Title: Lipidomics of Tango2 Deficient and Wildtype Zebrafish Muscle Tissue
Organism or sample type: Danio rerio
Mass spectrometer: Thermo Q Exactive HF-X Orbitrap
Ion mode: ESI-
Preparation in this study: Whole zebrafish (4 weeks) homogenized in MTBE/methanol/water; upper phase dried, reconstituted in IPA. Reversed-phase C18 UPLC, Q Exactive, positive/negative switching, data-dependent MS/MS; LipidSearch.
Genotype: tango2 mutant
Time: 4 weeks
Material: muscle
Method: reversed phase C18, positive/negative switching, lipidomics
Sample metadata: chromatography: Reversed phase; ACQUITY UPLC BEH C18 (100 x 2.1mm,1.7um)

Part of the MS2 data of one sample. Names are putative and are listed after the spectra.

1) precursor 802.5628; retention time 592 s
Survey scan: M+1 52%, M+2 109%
253.2175:100[C16H29O2-] 281.2490:92[C18H33O2-] 255.2333:18[C16H31O2-] 279.2336:16[C18H31O2-] 709.6573:13 60.9440:12 742.5317:8 78.9577:5 163.9768:5[C3H3NO5P-] 151.1749:5 370.8345:4 346.1863:4
2) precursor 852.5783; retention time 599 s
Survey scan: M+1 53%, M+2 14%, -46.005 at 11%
303.2332:100[C20H31O2-] 281.2495:73[C18H33O2-] 255.2333:32[C16H31O2-] 329.2492:31[C22H33O2-] 60.9357:27 168.0426:21[C8H8O4-•] 316.0386:20[C15H11NO5P-] 78.9582:19 455.1057:19 88.9197:16 701.7894:16 765.4216:16 281.0631:15 254.0770:15
3) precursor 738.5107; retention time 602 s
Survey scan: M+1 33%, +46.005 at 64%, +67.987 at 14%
275.2023:100[C18H27O2-] 283.2644:79[C18H35O2-] 303.2330:69[C20H31O2-] 255.2332:54[C16H31O2-] 277.2179:51[C18H29O2-] 281.2492:45[C18H33O2-] 78.9583:24 140.0107:23 196.0378:15[C5H11NO5P-] 60.9390:14 701.3146:8 279.2320:8 592.8766:7
4) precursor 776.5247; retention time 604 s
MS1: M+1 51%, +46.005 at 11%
269.2492:100[C17H33O2-] 253.2176:99[C16H29O2-] 327.2337:78[C22H31O2-] 255.2335:63[C16H31O2-] 283.2428:55 78.9581:29 711.7802:21 60.9464:17 140.0113:16[C6H4O4-•] 466.3388:15 196.0377:13[C9H8O5-•] 711.6431:12 716.5218:11 59.0129:11 168.0429:11[C4H11NO4P-] 60.9431:7
5) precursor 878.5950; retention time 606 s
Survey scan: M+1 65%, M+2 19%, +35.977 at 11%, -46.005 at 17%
255.2333:100[C16H31O2-] 301.2191:33[C20H29O2-] 355.2655:33[C24H35O2-] 309.2796:31 78.9582:16 152.9958:14[C3H6O5P-] 702.2786:14 224.0695:11[C7H15NO5P-] 255.2602:9 818.5760:9[C47H81NO8P-] 168.0421:8 440.9796:8 329.2527:8 465.3201:7[C34H41O-] 281.2484:7 289.2101:6 355.8406:6 257.2295:6[C19H29-]
6) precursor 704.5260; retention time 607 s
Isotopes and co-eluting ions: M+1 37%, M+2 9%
241.2177:100[C15H29O2-] 255.2334:86[C16H31O2-] 227.2019:12[C14H27O2-] 269.2495:6[C17H33O2-] 168.0426:5 78.9582:4 60.9381:4 224.0696:3 701.8989:2 480.3103:2 609.3454:2 56.9887:1
7) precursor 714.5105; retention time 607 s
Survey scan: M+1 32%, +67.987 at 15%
253.2176:100[C16H29O2-] 281.2491:67[C18H33O2-] 279.2336:17[C18H31O2-] 255.2334:8[C16H31O2-] 140.0112:7 60.9368:5 78.9580:4 196.0385:3 702.0574:3 60.9398:3 714.5170:3[C39H73NO8P- precursor] 425.2025:2 67.9299:2 98.8585:2 71.9427:2
8) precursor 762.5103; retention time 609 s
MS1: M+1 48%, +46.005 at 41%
255.2333:100[C16H31O2-] 78.9580:51 327.2343:47[C22H31O2-] 168.0429:30[C4H11NO4P-] 283.2437:28[C21H31-] 61.9872:22 702.5646:20 196.0378:15[C5H11NO5P-] 140.0115:14[C2H7NO4P-] 281.2485:9 452.2786:8[C21H43NO7P-] 60.9341:8 59.0129:6 701.5644:6 701.3134:6 701.4271:6 177.1641:5 170.9618:5

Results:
1 (802.5628): Ion C43H81NO10P-, likely [M+HCOO]- of C42H80NO8P; structure open.
2 (852.5783): The ion is C47H83NO10P-. Class: Glycerophospholipids.
3 (738.5107): [M-H]- of PE 36:4, C41H74NO8P (rule-based lipid annotation).
4 (776.5247): Level 3: PE 17:0_22:6 | C44H76NO8P | [M-H]-. Chain lengths come from the fragments; sn-positions and double-bond positions are open.
5 (878.5950): Level 3: PC 40:6 | C48H84NO8P | [M+HCOO]-. Sum composition; the individual chains are not resolved.
6 (704.5260): Ion C38H75NO8P-, likely [M-H]- of C38H76NO8P; structure open. Class: Glycerophospholipids.
Ranked candidates for C38H76NO8P [M-H]-: PE-NMe2(16:0/15:0), CCCCCCCCCCCCCCCC(=O)OCC(COP(=O)(O)OCCN(C)C)OC(=O)CCCCCCCCCCCCCC (0.13) | not listed (0.87)
7 (714.5105): phosphatidylethanolamine; PE 16:1_18:1; C39H74NO8P; [M-H]-. Chain lengths come from the fragments; sn-positions and double-bond positions are open.
8 (762.5103): PE 16:0_22:6, C43H74NO8P, [M-H]-; phosphatidylethanolamine by its class-specific fragments.
